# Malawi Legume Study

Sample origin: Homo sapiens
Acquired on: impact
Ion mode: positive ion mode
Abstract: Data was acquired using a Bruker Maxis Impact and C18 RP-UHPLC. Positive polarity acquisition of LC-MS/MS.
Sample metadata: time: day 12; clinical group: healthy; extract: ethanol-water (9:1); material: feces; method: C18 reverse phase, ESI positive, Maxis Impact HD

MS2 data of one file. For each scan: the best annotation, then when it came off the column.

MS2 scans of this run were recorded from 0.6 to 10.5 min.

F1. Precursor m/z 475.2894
117.0557 27
120.0811 239 C8H10N+
143.0739 29
153.0561 34
155.0239 35
167.1579 29
169.0885 28
170.1468 40
180.0958 38
213.1044 27
213.1617 25
219.1506 94
229.1555 999 C11H21N2O3+
230.1560 137
234.1156 45
247.1443 72 C14H19N2O2+
248.1480 27
253.0894 26
278.9628 33
279.1223 31
285.8613 33
298.9332 32
326.2555 35
344.2010 52 C24H26NO+
356.0369 26
376.2202 63
409.2062 26
423.2715 37
425.9349 26
426.5056 28
436.0105 41
454.7923 28
454.8804 27
473.2519 32
473.3595 33
475.2882 68 C25H39N4O5+ (precursor)
F2. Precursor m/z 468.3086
75.9362 74
85.1020 96 C6H13+
86.0903 112
98.9873 67
104.1077 164 C5H14NO+
123.0397 77
136.9205 71
145.1240 112
156.0759 125
175.1478 93 C13H19+
184.0378 96 C4H11NO5P+
184.0736 996 C5H15NO4P+
185.0025 77
185.0707 186
209.1887 109
224.0999 77
238.2619 106
239.2351 61
240.9714 74
241.1011 67
275.1194 67
281.1953 61
285.2413 125 C17H33O3+
307.9535 80
373.0661 64
396.1172 80
397.2028 71
425.0879 61
431.0975 67
437.1954 132
447.1990 61
450.2908 67
460.1821 61
465.3523 61
466.2902 74
468.3087 999 C22H47NO7P+ (precursor)
F3. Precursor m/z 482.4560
87.0458 56
101.0685 72
133.0901 85
148.9374 65
162.1158 52
162.9175 54
204.0614 45
219.2158 65
226.9396 54
235.0372 61
236.2347 477
237.2393 92
241.1434 77
254.2421 81
259.9598 41
264.2681 371 C18H34N+
265.2711 112
279.1007 43
282.2793 124 C18H36NO+
282.8187 49
291.1207 40
306.9835 58
334.8694 41
336.7021 49
337.0909 43
370.2341 56
379.7486 61
391.3660 74
426.1640 47
446.4326 146
464.3946 70
464.4443 999 C30H58NO2+ (H2O lost)
465.4459 274
466.4615 72
467.8200 56
480.4600 68
F4. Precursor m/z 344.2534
75.0455 73
86.0972 781 C5H12N+
87.1024 107
88.1050 59
91.0571 76
105.0348 54
114.1031 56 C5H12N3+
120.0898 81
140.0725 78
154.1195 85
161.0679 73
163.0738 154 C8H9N3O+•
165.0299 83
167.0575 59
168.1127 61 C8H14N3O+
182.9987 117
185.1255 61
185.1653 916 C10H21N2O+
199.1780 198
213.1590 999 C11H21N2O2+
214.1645 237
216.0640 56
227.1742 156
231.1662 183
234.0978 66
245.0960 59
245.1848 71
267.0510 71
270.0162 54
278.0981 68
292.1018 73
300.2643 59 C16H34N3O2+ (CO2 lost)
301.0444 56
306.1153 68
313.0896 68
344.2564 181 C17H34N3O4+ (precursor)
F5. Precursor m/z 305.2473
79.0567 32
81.0699 67 C6H9+
93.0700 75 C7H9+
95.0847 59 C7H11+
105.0721 35
107.0850 71 C8H11+
109.1006 52 C8H13+
121.1028 59
123.1186 49
131.0846 39 C10H11+
135.1151 93
137.1339 40
147.0802 39 C10H11O+
147.1167 33 C11H15+
149.1306 62
151.1499 33
161.0902 32
163.1494 37
167.1049 49
171.1176 47
175.1106 45
175.1488 68 C13H19+
177.1649 44
181.1227 42 C11H17O2+
189.1253 32
191.1790 39 C14H23+
193.1257 36
203.1434 32 C14H19O+
207.1384 100 C13H19O2+ (C7H14 lost)
221.1580 50
235.1677 35
245.2263 53 C18H29+ (C2H4O2 lost)
259.2063 38 C18H27O+ (C2H6O lost)
287.2360 214 C20H31O+ (H2O lost)
288.2396 28
305.2478 999 C20H33O2+ (precursor)
F6. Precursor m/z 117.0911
74.9302 172
83.0592 383
87.0439 343 C4H7O2+ (C2H6 lost)
89.0602 999 C4H9O2+ (C2H4 lost)
117.0925 949

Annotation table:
F1 (475.2894): Ion C25H39N4O5+, likely [M+H]+ of C25H38N4O5; structure open. Eluted at 3.12 min.
Structure candidates for C25H38N4O5 [M+H]+, most likely first: 0.12 CCC(C)C(NC(=O)C1CCCN1C(=O)C(Cc1ccccc1)NC(=O)C(N)C(C)C)C(=O)O (in silico); 0.05 CC(C)CC(NC(=O)C1CCCN1C(=O)C(Cc1ccccc1)NC(=O)C(N)C(C)C)C(=O)O (in silico); 0.83 something else
F2 (468.3086): Fragments are those of a lysophosphatidylcholine. Mass fits LPC 14:0, C22H46NO7P, as [M+H]+. Eluted at 5.42 min.
F3 (482.4560): Fragments are those of a ceramide. Mass fits Cer 18:1;O2/12:0, C30H59NO3, as [M+H]+. Double-bond positions are not determined. Eluted at 8.67 min.
F4 (344.2534): Ion C17H34N3O4+, likely [M+H]+ of C17H33N3O4; structure open. Eluted at 2.73 min.
F5 (305.2473): Ion formula C20H33O2+; adduct and structure open. Eluted at 7.09 min.
F6 (117.0911): Ion C6H13O2+, likely [M+H]+ of C6H12O2; structure open. Eluted at 3.25 min.
Structure candidates for C6H12O2 [M+H]+, most likely first: 0.19 Butyl acetate, CCCCOC(C)=O; 0.09 2,2-dimethylbutyric acid, CCC(C)(C)C(=O)O; 0.06 Ethyl isobutyrate, CCOC(=O)C(C)C; 0.05 ethyl butanoate, CCCC(=O)OCC; 0.05 2-Methylvaleric Acid, CCCC(C)C(=O)O; 0.56 something else
